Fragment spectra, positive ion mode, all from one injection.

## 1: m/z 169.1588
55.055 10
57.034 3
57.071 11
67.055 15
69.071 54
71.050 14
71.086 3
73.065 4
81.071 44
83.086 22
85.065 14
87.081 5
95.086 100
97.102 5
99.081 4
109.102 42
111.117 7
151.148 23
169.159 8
Likely formula C11H20O ([M+H]+, ion C11H21O+). It comes off at 4.7 min.
Structure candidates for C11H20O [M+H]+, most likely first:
  4,8-Dimethylnona-3,7-dien-2-ol, CC(C)=CCCC(C)=CC(C)O 0.09
  5,7-dimethylnon-5-en-2-one, CCC(C)C=C(C)CCC(C)=O 0.07
  6,8-dimethylnon-5-en-2-one, CC(=O)CCC=C(C)CC(C)C 0.06
  5-methyldec-5-en-2-one, CCCCC=C(C)CCC(C)=O 0.06
  other 0.72

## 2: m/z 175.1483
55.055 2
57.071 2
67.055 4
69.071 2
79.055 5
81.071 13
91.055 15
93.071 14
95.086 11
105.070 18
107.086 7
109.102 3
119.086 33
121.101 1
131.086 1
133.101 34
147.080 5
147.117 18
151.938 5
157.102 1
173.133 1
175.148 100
The ion is C13H19+. Possibly formed in the source. It comes off at 4.7 min.

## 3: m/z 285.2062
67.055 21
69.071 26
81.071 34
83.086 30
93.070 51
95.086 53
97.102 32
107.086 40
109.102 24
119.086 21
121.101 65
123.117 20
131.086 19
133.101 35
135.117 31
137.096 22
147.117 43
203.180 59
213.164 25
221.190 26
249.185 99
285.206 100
The ion is C16H29O4+. It comes off at 4.8 min.

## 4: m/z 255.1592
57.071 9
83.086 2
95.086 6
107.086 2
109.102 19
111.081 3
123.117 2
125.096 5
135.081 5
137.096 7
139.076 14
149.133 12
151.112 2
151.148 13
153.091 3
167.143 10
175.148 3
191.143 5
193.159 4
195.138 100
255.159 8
The ion is C14H23O4+. It comes off at 4.8 min.

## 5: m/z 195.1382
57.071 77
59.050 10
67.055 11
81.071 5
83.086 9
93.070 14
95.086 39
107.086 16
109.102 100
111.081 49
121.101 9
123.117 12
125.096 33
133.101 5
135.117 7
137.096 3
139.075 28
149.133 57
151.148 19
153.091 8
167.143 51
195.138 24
The ion is C12H19O2+. It comes off at 4.8 min.

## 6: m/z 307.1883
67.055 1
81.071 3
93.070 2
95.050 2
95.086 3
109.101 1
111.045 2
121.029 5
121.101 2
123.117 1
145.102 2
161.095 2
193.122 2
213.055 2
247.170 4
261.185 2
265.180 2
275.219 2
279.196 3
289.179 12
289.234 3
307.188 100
The ion is C16H28NaO4+. This ion alone may not settle the call. It comes off at 4.8 min.

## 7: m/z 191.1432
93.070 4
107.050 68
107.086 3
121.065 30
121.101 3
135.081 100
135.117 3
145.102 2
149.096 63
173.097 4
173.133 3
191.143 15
The ion is C13H19O+. It comes off at 4.9 min.

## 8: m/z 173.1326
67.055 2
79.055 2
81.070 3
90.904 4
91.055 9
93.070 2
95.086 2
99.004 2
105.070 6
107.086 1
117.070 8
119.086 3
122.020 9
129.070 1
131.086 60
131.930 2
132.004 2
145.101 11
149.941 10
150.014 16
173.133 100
The ion is C13H17+. It comes off at 4.9 min.

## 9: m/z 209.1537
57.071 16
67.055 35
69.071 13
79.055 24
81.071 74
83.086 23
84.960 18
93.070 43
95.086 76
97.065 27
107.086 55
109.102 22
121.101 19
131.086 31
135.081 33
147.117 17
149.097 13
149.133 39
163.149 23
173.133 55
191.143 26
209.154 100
The ion is C13H21O2+. It comes off at 4.9 min.

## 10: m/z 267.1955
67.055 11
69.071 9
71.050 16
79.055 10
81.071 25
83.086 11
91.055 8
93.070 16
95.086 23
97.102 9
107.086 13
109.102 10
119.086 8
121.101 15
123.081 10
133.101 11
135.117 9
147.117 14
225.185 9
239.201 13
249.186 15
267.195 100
The ion is C16H27O3+. It comes off at 5.0 min.

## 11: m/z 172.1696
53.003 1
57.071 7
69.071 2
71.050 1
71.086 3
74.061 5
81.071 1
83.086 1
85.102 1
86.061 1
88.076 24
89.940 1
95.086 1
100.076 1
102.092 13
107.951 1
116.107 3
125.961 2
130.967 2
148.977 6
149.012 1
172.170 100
Likely formula C10H21NO ([M+H]+, ion C10H22NO+). It comes off at 5.1 min.
Structure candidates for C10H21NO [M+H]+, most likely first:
  Decanamide, CCCCCCCCCC(N)=O 0.49
  other 0.51

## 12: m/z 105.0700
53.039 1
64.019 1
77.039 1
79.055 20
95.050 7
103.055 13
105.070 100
The ion is C8H9+. It comes off at 5.1 min.

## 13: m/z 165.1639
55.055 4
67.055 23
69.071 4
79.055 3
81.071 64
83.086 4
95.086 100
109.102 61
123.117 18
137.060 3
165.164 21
The ion is C12H21+. It comes off at 5.1 min.

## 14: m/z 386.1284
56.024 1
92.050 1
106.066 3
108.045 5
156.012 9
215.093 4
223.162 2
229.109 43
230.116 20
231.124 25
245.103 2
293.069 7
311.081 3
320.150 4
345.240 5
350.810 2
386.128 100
Likely formula C18H19N5O3S ([M+H]+, ion C18H20N5O3S+). It comes off at 5.2 min.
Structure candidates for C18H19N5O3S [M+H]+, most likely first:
  Nc1ccc(S(=O)(=O)Nc2nc3ccccc3nc2N2CCOCC2)cc1 0.11
  other 0.89

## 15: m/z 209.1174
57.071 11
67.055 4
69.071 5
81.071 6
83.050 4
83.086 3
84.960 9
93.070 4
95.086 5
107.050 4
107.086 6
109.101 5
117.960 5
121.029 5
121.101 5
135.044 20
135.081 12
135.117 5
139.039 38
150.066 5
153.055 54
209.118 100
The ion is C12H17O3+. It comes off at 5.2 min.

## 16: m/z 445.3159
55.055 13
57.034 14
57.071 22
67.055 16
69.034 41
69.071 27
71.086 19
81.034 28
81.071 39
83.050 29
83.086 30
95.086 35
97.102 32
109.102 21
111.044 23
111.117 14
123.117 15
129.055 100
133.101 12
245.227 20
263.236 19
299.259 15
The ion is C24H45O7+. It comes off at 5.3 min.

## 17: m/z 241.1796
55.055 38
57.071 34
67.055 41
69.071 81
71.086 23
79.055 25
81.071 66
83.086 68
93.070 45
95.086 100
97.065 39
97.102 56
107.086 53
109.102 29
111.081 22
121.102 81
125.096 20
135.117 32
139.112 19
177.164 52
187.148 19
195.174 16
The ion is C14H25O3+. It comes off at 5.3 min.

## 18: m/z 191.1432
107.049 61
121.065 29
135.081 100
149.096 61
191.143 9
The ion is C13H19O+. It comes off at 5.3 min.

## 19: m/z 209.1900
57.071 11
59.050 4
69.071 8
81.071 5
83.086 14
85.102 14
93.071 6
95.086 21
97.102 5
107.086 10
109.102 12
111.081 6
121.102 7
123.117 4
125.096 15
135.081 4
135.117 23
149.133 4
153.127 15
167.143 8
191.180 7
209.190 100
The ion is C14H25O+. It comes off at 5.3 min.
Structure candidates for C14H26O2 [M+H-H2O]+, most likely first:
  2,4,7,9-Tetramethyl-5-decyne-4,7-diol, CC(C)CC(C)(O)C#CC(C)(O)CC(C)C 0.30
  other 0.70

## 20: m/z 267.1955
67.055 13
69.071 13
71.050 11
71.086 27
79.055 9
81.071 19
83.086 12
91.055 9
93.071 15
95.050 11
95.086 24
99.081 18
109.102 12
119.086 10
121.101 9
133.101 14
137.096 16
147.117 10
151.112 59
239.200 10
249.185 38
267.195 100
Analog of FA 18:3;O; mass difference -28.0313, -C2H4. Ion C16H27O3+, neutral C16H26O3. Probably C2H4 fewer (chain two carbons shorter); the site is not known. The scaffold is a hypothesis. It comes off at 5.4 min.

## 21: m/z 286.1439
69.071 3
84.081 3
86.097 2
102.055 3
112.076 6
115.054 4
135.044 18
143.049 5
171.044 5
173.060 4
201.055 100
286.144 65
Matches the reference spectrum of Piperine. Formula C17H19NO3, ion [M+H]+, structure O=C(C=CC=Cc1ccc2c(c1)OCO2)N1CCCCC1. It comes off at 5.4 min.

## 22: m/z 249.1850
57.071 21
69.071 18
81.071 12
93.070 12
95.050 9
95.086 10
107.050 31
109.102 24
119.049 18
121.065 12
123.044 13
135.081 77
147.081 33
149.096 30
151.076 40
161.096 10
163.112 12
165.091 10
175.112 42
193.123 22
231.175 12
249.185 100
The ion is C16H25O2+. It comes off at 5.4 min.

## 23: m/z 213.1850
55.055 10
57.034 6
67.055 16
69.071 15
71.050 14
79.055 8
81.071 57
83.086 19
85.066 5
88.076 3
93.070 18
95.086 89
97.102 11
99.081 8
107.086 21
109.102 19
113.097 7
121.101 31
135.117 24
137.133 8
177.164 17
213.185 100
Likely formula C13H24O2 ([M+H]+, ion C13H25O2+). It comes off at 5.4 min.

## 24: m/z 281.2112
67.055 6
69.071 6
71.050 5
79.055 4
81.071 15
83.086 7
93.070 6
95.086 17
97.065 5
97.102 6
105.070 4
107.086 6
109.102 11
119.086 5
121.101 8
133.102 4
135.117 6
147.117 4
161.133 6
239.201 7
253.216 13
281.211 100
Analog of FA 18:2;O; mass difference -16.0313, -CH4. Formula C17H28O3, [M+H]+. The link is tentative. It comes off at 5.4 min.

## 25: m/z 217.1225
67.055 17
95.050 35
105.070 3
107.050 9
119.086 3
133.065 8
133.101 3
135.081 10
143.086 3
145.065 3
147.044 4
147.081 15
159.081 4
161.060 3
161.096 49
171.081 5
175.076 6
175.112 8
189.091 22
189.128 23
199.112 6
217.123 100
The ion is C14H17O2+. It comes off at 5.5 min.

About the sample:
Sample origin: Homo sapiens
Mass spectrometer: Q Exactive
Study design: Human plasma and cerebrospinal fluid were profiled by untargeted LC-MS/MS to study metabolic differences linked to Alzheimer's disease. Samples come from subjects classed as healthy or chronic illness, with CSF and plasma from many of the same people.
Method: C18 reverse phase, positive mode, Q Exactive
Clinical group: healthy
Extract: methanol-water (4:1)
Material: cerebrospinal fluid
Study: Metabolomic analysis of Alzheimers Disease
